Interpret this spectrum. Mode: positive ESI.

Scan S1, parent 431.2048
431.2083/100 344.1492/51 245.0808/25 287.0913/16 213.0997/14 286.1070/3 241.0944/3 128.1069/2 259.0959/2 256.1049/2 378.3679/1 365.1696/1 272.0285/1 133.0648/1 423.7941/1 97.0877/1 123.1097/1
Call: No annotation. Eluted at 2.9 min.

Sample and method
Acquired on: Q Exactive
Preparation in this study: Natural product library mixture, with and without UV exposure, analysed by LC-MS on a Q Exactive.
Treatment: UV light exposure
Material: natural products mixture
Title: NIH Natural products mixture exposed to UV light
MassIVE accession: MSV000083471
